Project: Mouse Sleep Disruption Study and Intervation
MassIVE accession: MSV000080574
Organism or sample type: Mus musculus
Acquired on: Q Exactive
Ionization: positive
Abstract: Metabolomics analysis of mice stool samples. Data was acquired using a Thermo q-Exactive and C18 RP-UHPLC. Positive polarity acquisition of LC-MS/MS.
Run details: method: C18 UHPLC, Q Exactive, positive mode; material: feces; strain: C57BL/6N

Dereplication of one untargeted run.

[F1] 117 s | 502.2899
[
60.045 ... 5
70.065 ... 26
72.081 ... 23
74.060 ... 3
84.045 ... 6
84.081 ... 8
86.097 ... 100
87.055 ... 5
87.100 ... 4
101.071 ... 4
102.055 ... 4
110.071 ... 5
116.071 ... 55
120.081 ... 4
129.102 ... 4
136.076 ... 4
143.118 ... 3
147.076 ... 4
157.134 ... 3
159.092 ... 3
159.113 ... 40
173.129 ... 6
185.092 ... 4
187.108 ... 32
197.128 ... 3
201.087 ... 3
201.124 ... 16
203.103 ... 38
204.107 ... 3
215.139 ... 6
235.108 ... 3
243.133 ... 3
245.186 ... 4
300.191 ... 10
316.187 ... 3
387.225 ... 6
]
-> Ion C22H40N5O8+, likely [M+H]+ of C22H39N5O8; structure open.
Assigned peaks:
- 60.045 C2H6NO+
- 70.065 C4H8N+
- 72.081 C4H10N+
- 84.045 C4H6NO+
- 84.081 C5H10N+
- 86.097 C5H12N+
- 87.055 C3H7N2O+
- 101.071 C4H9N2O+
- 102.055 C4H8NO2+
- 110.071 C5H8N3+
- 116.071 C5H10NO2+
- 136.076 C8H10NO+
- 159.113 C7H15N2O2+
- 173.129 C8H17N2O2+
- 185.092 C8H13N2O3+
- 187.108 C8H15N2O3+
- 201.124 C9H17N2O3+
- 203.103 C8H15N2O4+
- 215.139 C10H19N2O3+
- 300.191 C14H26N3O4+
- 387.225 C17H31N4O6+

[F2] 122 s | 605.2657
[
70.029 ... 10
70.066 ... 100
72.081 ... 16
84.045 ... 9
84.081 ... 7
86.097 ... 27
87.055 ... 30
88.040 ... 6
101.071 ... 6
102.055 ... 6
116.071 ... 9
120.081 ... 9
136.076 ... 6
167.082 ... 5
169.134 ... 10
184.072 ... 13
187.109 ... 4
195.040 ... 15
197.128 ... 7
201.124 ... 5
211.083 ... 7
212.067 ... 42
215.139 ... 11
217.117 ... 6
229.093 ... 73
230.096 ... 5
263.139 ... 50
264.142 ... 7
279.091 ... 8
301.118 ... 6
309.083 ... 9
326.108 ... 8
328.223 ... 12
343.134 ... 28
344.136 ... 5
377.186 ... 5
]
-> Ion C26H37N8O9+, likely [M+H]+ of C26H36N8O9; structure open. Likely class: Polypeptides.
Assigned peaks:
- 70.029 C3H4NO+
- 70.066 C4H8N+
- 72.081 C4H10N+
- 84.045 C4H6NO+
- 84.081 C5H10N+
- 86.097 C5H12N+
- 87.055 C3H7N2O+
- 88.040 C3H6NO2+
- 101.071 C4H9N2O+
- 102.055 C4H8NO2+
- 116.071 C5H10NO2+
- 136.076 C8H10NO+
- 167.082 C8H11N2O2+
- 169.134 C9H17N2O+
- 184.072 C7H10N3O3+
- 187.109 C8H15N2O3+
- 195.040 C8H7N2O4+
- 197.128 C10H17N2O2+
- 201.124 C9H17N2O3+
- 211.083 C8H11N4O3+
- 215.139 C10H19N2O3+
- 263.139 C14H19N2O3+
Possible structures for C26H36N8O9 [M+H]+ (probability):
- NC(=O)CC(N)C(=O)NC(CC(N)=O)C(=O)NC(CC(N)=O)C(=O)N1CCCC1C(=O)NC(Cc1ccccc1)C(=O)O (in silico): 0.22
- not listed: 0.78

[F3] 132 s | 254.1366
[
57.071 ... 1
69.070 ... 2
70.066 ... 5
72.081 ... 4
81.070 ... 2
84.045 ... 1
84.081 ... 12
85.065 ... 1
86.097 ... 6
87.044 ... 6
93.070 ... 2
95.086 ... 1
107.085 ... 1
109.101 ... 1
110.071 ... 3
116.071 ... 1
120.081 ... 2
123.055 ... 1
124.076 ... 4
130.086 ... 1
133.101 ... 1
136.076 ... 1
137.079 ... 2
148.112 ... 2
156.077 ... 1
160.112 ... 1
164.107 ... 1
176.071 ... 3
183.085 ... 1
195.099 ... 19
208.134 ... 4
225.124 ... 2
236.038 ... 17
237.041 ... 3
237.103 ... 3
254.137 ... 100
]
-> The ion is C11H21NNaO4+. This ion alone may not settle the call.
Assigned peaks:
- 57.071 C4H9+
- 69.070 C5H9+
- 70.066 C4H8N+
- 72.081 C4H10N+
- 81.070 C6H9+
- 84.045 C4H6NO+
- 84.081 C5H10N+
- 85.065 C5H9O+
- 86.097 C5H12N+
- 87.044 C4H7O2+
- 93.070 C7H9+
- 95.086 C7H11+
- 107.085 C8H11+
- 109.101 C8H13+
- 116.071 C5H10NO2+
- 124.076 C7H10NO+
- 130.086 C6H12NO2+
- 133.101 C10H13+
- 136.076 C8H10NO+
- 148.112 C10H14N+
- 160.112 C11H14N+ (loss of H7NaO4)
- 164.107 C10H14NO+ (loss of CH7NaO3)
- 195.099 C9H16NaO3+ (loss of C2H5NO)
- 254.137 C11H21NNaO4+ precursor

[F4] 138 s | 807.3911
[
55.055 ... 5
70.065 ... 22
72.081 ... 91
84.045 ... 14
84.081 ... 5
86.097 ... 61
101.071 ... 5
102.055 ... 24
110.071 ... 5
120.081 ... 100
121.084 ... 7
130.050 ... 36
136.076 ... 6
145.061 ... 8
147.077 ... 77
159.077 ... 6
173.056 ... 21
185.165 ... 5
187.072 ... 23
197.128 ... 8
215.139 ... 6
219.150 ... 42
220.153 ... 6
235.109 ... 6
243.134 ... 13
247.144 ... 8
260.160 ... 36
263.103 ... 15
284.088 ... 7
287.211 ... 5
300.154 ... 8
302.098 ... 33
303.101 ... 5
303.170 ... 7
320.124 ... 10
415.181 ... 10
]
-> Ion C36H55N8O13+, likely [M+H]+ of C36H54N8O13; structure open.
Assigned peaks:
- 55.055 C4H7+
- 70.065 C4H8N+
- 72.081 C4H10N+
- 84.045 C4H6NO+
- 84.081 C5H10N+
- 86.097 C5H12N+
- 101.071 C4H9N2O+
- 102.055 C4H8NO2+
- 110.071 C5H8N3+
- 130.050 C5H8NO3+
- 136.076 C8H10NO+
- 145.061 C5H9N2O3+
- 147.077 C5H11N2O3+
- 159.077 C6H11N2O3+
- 173.056 C6H9N2O4+
- 185.165 C10H21N2O+
- 197.128 C10H17N2O2+
- 215.139 C10H19N2O3+
- 219.150 C13H19N2O+
- 235.109 C12H15N2O3+
- 247.144 C14H19N2O2+
- 287.211 C18H27N2O+
- 303.170 C17H23N2O3+

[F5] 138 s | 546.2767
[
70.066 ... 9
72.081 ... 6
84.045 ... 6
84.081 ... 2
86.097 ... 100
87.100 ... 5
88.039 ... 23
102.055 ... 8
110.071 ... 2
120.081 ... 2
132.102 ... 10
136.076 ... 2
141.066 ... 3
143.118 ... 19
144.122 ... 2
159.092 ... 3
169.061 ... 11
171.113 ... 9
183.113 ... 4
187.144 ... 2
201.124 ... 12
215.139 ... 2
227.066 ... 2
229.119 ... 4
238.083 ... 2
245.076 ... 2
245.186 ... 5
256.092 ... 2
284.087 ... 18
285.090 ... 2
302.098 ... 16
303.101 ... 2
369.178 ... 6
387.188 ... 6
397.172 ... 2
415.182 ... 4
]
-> Ion C23H40N5O10+, likely [M+H]+ of C23H39N5O10; structure open.
Assigned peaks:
- 70.066 C4H8N+
- 72.081 C4H10N+
- 84.045 C4H6NO+
- 86.097 C5H12N+
- 88.039 C3H6NO2+
- 102.055 C4H8NO2+
- 132.102 C6H14NO2+
- 143.118 C7H15N2O+
- 169.061 C7H9N2O3+
- 171.113 C8H15N2O2+
- 201.124 C9H17N2O3+
- 245.186 C12H25N2O3+
- 284.087 C11H14N3O6+
- 302.098 C11H16N3O7+
- 387.188 C16H27N4O7+

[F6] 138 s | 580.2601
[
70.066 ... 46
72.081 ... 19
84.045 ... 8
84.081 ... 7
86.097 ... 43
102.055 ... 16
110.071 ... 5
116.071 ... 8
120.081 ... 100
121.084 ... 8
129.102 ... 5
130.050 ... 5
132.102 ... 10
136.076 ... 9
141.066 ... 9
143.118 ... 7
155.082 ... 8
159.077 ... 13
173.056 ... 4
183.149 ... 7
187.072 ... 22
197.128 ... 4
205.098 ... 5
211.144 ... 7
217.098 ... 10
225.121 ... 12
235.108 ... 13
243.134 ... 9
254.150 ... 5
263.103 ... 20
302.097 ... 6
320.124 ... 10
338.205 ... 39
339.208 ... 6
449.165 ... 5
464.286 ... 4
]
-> Ion C26H38N5O10+, likely [M+H]+ of C26H37N5O10; structure open. Likely class: Polypeptides.
Assigned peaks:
- 70.066 C4H8N+
- 72.081 C4H10N+
- 84.045 C4H6NO+
- 84.081 C5H10N+
- 86.097 C5H12N+
- 102.055 C4H8NO2+
- 110.071 C5H8N3+
- 116.071 C5H10NO2+
- 129.102 C6H13N2O+
- 130.050 C5H8NO3+
- 132.102 C6H14NO2+
- 136.076 C8H10NO+
- 141.066 C6H9N2O2+
- 143.118 C7H15N2O+
- 155.082 C7H11N2O2+
- 159.077 C6H11N2O3+
- 173.056 C6H9N2O4+
- 183.149 C10H19N2O+
- 187.072 C7H11N2O4+
- 197.128 C10H17N2O2+
- 205.098 C11H13N2O2+
- 211.144 C11H19N2O2+
- 217.098 C12H13N2O2+
- 235.108 C12H15N2O3+
- 243.134 C11H19N2O4+
- 254.150 C12H20N3O3+
- 263.103 C13H15N2O4+
- 320.124 C15H18N3O5+
- 449.165 C20H25N4O8+
- 464.286 C23H38N5O5+

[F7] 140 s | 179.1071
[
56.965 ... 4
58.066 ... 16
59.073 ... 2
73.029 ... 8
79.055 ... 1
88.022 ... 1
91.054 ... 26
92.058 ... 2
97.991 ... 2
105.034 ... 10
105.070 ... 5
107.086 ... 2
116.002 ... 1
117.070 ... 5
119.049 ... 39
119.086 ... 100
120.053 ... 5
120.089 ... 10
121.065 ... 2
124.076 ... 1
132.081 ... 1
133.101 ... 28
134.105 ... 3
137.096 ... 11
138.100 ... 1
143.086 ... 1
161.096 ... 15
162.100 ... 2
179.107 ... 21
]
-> The ion is C11H15O2+.
Assigned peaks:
- 73.029 C3H5O2+
- 91.054 C7H7+ (loss of C4H8O2)
- 105.034 C7H5O+ (loss of C4H10O)
- 105.070 C8H9+ (loss of C3H6O2)
- 117.070 C9H9+ (loss of C2H6O2)
- 119.049 C8H7O+ (loss of C3H8O)
- 119.086 C9H11+ (loss of C2H4O2)
- 133.101 C10H13+ (loss of CH2O2)
- 137.096 C9H13O+ (loss of C2H2O)
- 161.096 C11H13O+ (loss of H2O)
- 179.107 C11H15O2+ precursor

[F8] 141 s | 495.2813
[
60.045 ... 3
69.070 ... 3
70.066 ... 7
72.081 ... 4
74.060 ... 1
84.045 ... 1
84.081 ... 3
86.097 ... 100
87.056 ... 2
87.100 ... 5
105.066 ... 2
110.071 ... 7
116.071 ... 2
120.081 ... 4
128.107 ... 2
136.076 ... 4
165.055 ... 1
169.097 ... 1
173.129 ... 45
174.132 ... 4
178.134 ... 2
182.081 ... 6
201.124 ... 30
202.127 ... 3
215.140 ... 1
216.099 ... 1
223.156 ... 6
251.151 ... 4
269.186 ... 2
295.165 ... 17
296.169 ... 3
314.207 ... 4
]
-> Ion C24H39N4O7+, likely [M+H]+ of C24H38N4O7; structure open. Likely class: Polypeptides.
Assigned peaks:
- 70.066 C4H8N+
- 72.081 C4H10N+
- 86.097 C5H12N+
- 110.071 C5H8N3+
- 173.129 C8H17N2O2+
- 182.081 C9H12NO3+
- 201.124 C9H17N2O3+
- 295.165 C15H23N2O4+
- 314.207 C15H28N3O4+
Possible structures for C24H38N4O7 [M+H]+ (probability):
- CCC(C)C(NC(=O)C(N)CO)C(=O)NC(C(=O)NC(Cc1ccc(O)cc1)C(=O)O)C(C)CC (in silico): 0.06
- CCC(C)C(NC(=O)C(N)CO)C(=O)NC(CC(C)C)C(=O)NC(Cc1ccc(O)cc1)C(=O)O (in silico): 0.04
- not listed: 0.90

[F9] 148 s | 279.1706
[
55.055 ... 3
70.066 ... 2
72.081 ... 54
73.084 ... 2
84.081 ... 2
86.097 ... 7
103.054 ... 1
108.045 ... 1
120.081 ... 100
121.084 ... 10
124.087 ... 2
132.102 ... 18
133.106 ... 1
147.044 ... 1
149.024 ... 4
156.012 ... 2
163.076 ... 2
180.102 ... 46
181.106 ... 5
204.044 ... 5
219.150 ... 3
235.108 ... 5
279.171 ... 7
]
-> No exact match. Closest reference: Valylphenylalanine, CC(C)C(N)C(=O)NC(Cc1ccccc1)C(=O)O ([M+H]+ 265.1547), shifted by +14.0157 (+CH2). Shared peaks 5, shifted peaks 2. Likely C15H22N2O3, observed as [M+H]+. Most simply one more CH2 (methylated form or homolog), position undetermined. The formula is firmer than the structure.
Assigned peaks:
- 72.081 C4H10N+
- 86.097 C5H12N+
- 103.054 C8H7+
- 163.076 C10H11O2+
- 180.102 C10H14NO2+ (loss of C5H9NO)
- 279.171 C15H23N2O3+ precursor

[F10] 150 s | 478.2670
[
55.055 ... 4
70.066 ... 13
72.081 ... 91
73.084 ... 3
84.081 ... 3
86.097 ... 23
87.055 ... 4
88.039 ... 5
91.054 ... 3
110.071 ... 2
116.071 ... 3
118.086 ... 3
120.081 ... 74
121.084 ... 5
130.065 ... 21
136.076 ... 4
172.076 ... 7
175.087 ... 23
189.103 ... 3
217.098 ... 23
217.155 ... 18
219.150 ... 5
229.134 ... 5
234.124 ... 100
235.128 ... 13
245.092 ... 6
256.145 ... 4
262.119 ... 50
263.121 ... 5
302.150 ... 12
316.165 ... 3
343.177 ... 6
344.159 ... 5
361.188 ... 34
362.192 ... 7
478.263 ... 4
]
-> Ion C23H36N5O6+, likely [M+H]+ of C23H35N5O6; structure open. Likely class: Polypeptides.
Assigned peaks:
- 55.055 C4H7+
- 70.066 C4H8N+
- 72.081 C4H10N+
- 86.097 C5H12N+
- 87.055 C3H7N2O+
- 88.039 C3H6NO2+
- 130.065 C9H8N+
- 172.076 C11H10NO+
- 175.087 C10H11N2O+
- 217.098 C12H13N2O2+
- 217.155 C10H21N2O3+
- 219.150 C13H19N2O+
- 229.134 C14H17N2O+
- 234.124 C12H16N3O2+
- 245.092 C13H13N2O3+
- 262.119 C13H16N3O3+
- 302.150 C16H20N3O3+
- 343.177 C18H23N4O3+
- 361.188 C18H25N4O4+
- 478.263 C23H36N5O6+ precursor
Possible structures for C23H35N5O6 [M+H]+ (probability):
- CC(C)C(NC(=O)C(NC(=O)C(Cc1ccccc1)NC(=O)C(N)CC(N)=O)C(C)C)C(=O)O (in silico): 0.22
- not listed: 0.78

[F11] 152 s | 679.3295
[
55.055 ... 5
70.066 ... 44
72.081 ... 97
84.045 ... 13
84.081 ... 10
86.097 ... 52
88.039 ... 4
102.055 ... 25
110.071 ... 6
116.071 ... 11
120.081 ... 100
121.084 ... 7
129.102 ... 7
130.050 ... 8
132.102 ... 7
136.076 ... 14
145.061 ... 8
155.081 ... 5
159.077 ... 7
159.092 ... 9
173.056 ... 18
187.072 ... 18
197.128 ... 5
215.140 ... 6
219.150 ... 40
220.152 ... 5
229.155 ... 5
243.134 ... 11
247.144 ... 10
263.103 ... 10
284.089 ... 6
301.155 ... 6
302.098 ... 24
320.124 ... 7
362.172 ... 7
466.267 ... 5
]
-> Ion C31H47N6O11+, likely [M+H]+ of C31H46N6O11; structure open. Likely class: Polypeptides.
Assigned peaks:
- 55.055 C4H7+
- 70.066 C4H8N+
- 72.081 C4H10N+
- 84.045 C4H6NO+
- 84.081 C5H10N+
- 86.097 C5H12N+
- 88.039 C3H6NO2+
- 102.055 C4H8NO2+
- 110.071 C5H8N3+
- 116.071 C5H10NO2+
- 129.102 C6H13N2O+
- 130.050 C5H8NO3+
- 132.102 C6H14NO2+
- 136.076 C8H10NO+
- 145.061 C5H9N2O3+
- 155.081 C7H11N2O2+
- 159.077 C6H11N2O3+
- 159.092 C10H11N2+
- 173.056 C6H9N2O4+
- 187.072 C7H11N2O4+
- 197.128 C10H17N2O2+
- 215.140 C10H19N2O3+
- 219.150 C13H19N2O+
- 229.155 C11H21N2O3+
- 243.134 C11H19N2O4+
- 247.144 C14H19N2O2+
- 284.089 C11H14N3O6+
- 301.155 C17H21N2O3+
- 320.124 C15H18N3O5+
- 362.172 C18H24N3O5+

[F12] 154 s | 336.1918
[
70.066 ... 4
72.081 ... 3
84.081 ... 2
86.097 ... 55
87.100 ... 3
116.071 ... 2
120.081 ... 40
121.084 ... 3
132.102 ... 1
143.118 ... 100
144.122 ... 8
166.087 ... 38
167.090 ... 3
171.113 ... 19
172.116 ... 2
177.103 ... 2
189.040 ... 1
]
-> Level 3: related to the [M+H]+ ion of H-Leu-Phe-OH, CC(C)CC(N)C(=O)NC(Cc1ccccc1)C(=O)O, with +C2H3NO (+57.0215 Da). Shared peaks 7, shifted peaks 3. That gives C17H25N3O4 ([M+H]+). The scaffold is a hypothesis.
Assigned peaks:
- 70.066 C4H8N+
- 72.081 C4H10N+
- 84.081 C5H10N+
- 86.097 C5H12N+
- 116.071 C5H10NO2+
- 132.102 C6H14NO2+
- 143.118 C7H15N2O+
- 166.087 C9H12NO2+
- 177.103 C10H13N2O+

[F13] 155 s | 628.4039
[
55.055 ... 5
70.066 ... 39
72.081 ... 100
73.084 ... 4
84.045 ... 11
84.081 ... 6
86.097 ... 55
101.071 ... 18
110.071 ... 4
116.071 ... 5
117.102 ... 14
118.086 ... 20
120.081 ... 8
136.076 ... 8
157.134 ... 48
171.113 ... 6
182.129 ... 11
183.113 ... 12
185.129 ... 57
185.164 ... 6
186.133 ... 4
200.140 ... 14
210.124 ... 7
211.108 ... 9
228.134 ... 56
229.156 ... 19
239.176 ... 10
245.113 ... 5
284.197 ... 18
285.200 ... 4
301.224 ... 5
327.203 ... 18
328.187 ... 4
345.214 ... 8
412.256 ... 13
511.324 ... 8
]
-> Ion C29H54N7O8+, likely [M+H]+ of C29H53N7O8; structure open. Likely class: Carboxylic acids and derivatives.
Assigned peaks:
- 55.055 C4H7+
- 70.066 C4H8N+
- 72.081 C4H10N+
- 84.045 C4H6NO+
- 84.081 C5H10N+
- 86.097 C5H12N+
- 101.071 C4H9N2O+
- 116.071 C5H10NO2+
- 117.102 C5H13N2O+
- 118.086 C5H12NO2+
- 136.076 C8H10NO+
- 157.134 C8H17N2O+
- 171.113 C8H15N2O2+
- 182.129 C9H16N3O+
- 183.113 C9H15N2O2+
- 185.129 C9H17N2O2+
- 185.164 C10H21N2O+
- 200.140 C9H18N3O2+
- 210.124 C10H16N3O2+
- 211.108 C10H15N2O3+
- 228.134 C10H18N3O3+
- 229.156 C11H21N2O3+
- 239.176 C13H23N2O2+
- 245.113 C10H17N2O5+
- 284.197 C14H26N3O3+
- 301.224 C14H29N4O3+
- 345.214 C15H29N4O5+
- 412.256 C19H34N5O5+

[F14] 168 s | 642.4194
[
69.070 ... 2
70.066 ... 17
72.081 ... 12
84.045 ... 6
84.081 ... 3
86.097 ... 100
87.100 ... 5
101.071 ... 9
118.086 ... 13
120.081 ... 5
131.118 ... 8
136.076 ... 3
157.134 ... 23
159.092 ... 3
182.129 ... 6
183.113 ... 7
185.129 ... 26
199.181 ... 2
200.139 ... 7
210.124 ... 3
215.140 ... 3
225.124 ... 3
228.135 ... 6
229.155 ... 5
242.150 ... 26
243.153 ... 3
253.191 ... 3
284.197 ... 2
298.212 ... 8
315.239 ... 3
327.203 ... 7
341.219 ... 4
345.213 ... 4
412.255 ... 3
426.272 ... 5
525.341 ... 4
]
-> Ion C30H56N7O8+, likely [M+H]+ of C30H55N7O8; structure open. Likely class: Carboxylic acids and derivatives.
Assigned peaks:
- 70.066 C4H8N+
- 72.081 C4H10N+
- 84.045 C4H6NO+
- 86.097 C5H12N+
- 101.071 C4H9N2O+
- 118.086 C5H12NO2+
- 131.118 C6H15N2O+
- 157.134 C8H17N2O+
- 182.129 C9H16N3O+
- 183.113 C9H15N2O2+
- 185.129 C9H17N2O2+
- 200.139 C9H18N3O2+
- 228.135 C10H18N3O3+
- 229.155 C11H21N2O3+
- 242.150 C11H20N3O3+
- 298.212 C15H28N3O3+
- 345.213 C15H29N4O5+
- 426.272 C20H36N5O5+

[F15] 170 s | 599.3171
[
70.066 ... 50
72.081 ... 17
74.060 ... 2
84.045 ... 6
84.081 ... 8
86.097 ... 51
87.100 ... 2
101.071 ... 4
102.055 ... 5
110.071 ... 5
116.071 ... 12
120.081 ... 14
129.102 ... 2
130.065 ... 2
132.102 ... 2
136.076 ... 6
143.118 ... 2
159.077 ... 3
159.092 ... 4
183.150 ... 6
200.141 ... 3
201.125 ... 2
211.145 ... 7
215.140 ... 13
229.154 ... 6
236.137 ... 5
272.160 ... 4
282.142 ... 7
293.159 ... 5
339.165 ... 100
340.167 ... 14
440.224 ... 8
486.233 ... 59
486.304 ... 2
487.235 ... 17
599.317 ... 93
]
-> Ion C28H44N6NaO7+, likely [M+Na]+ of C28H44N6O7; structure open. Likely class: Polypeptides.
Assigned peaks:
- 70.066 C4H8N+
- 72.081 C4H10N+
- 84.045 C4H6NO+
- 84.081 C5H10N+
- 86.097 C5H12N+
- 101.071 C4H9N2O+
- 102.055 C4H8NO2+
- 110.071 C5H8N3+
- 116.071 C5H10NO2+
- 136.076 C8H10NO+
- 159.092 C10H11N2+
- 183.150 C10H19N2O+
- 229.154 C11H21N2O3+
- 236.137 C10H19N3NaO2+
- 599.317 C28H44N6NaO7+ precursor

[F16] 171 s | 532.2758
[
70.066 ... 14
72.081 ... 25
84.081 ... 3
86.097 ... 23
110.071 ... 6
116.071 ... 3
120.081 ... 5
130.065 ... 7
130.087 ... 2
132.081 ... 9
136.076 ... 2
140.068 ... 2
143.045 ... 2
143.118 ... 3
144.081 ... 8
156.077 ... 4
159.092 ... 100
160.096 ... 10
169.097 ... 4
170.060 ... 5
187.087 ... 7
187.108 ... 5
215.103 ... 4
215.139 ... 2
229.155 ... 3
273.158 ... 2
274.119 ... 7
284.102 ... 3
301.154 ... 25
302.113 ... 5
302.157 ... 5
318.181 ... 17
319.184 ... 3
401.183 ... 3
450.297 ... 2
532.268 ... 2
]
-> Ion C26H38N5O7+, likely [M+H]+ of C26H37N5O7; structure open. Likely class: Polypeptides.
Assigned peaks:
- 70.066 C4H8N+
- 72.081 C4H10N+
- 86.097 C5H12N+
- 110.071 C5H8N3+
- 130.065 C9H8N+
- 132.081 C9H10N+
- 144.081 C10H10N+
- 159.092 C10H11N2+
- 169.097 C8H13N2O2+
- 170.060 C11H8NO+
- 187.087 C11H11N2O+
- 187.108 C8H15N2O3+
- 274.119 C14H16N3O3+
- 301.154 C17H21N2O3+
- 302.113 C15H16N3O4+
- 318.181 C17H24N3O3+
Possible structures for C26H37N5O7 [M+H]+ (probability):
- CCC(C)C(NC(=O)C(Cc1c[nH]c2ccccc12)NC(=O)C(CC(=O)O)NC(=O)C(N)C(C)C)C(=O)O (in silico): 0.08
- CC(C)CC(NC(=O)C(Cc1c[nH]c2ccccc12)NC(=O)C(CC(=O)O)NC(=O)C(N)C(C)C)C(=O)O (in silico): 0.04
- not listed: 0.88

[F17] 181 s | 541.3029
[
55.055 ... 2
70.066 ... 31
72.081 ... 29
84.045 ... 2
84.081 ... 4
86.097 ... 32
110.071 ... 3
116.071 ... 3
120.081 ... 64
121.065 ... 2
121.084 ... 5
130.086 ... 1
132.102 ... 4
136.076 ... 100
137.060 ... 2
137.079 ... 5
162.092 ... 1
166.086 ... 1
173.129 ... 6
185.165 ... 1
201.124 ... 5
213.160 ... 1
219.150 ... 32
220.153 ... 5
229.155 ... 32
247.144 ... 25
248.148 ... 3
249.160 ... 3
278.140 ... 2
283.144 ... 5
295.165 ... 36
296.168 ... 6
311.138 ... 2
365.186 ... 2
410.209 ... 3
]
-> Ion C29H41N4O6+, likely [M+H]+ of C29H40N4O6; structure open.
Assigned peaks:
- 70.066 C4H8N+
- 72.081 C4H10N+
- 86.097 C5H12N+
- 136.076 C8H10NO+
- 173.129 C8H17N2O2+
- 201.124 C9H17N2O3+
- 219.150 C13H19N2O+
- 229.155 C11H21N2O3+
- 247.144 C14H19N2O2+
- 283.144 C17H19N2O2+
- 295.165 C15H23N2O4+
Possible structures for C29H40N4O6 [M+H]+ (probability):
- CCC(C)C(NC(=O)C(Cc1ccc(O)cc1)NC(=O)C(Cc1ccccc1)NC(=O)C(N)C(C)C)C(=O)O (in silico): 0.12
- not listed: 0.88

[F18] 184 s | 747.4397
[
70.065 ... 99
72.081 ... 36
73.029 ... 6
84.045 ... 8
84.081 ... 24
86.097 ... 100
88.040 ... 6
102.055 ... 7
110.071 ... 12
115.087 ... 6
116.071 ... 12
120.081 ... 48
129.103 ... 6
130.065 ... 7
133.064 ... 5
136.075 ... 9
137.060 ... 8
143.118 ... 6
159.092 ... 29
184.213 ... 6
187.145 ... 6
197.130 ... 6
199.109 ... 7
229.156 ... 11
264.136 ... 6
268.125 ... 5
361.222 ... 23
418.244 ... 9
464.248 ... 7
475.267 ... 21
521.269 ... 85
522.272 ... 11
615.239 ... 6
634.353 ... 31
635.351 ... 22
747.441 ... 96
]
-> Ion C34H60N8NaO9+, likely [M+Na]+ of C34H60N8O9; structure open. This ion alone may not settle the call.
Assigned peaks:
- 70.065 C4H8N+
- 72.081 C4H10N+
- 73.029 C3H5O2+
- 84.045 C4H6NO+
- 84.081 C5H10N+
- 86.097 C5H12N+
- 88.040 C3H6NO2+
- 102.055 C4H8NO2+
- 110.071 C5H8N3+
- 115.087 C5H11N2O+
- 116.071 C5H10NO2+
- 129.103 C6H13N2O+
- 130.065 C9H8N+
- 133.064 C9H9O+
- 136.075 C8H10NO+
- 137.060 C8H9O2+
- 143.118 C7H15N2O+
- 159.092 C10H11N2+
- 264.136 C16H19NNaO+
- 747.441 C34H60N8NaO9+ precursor
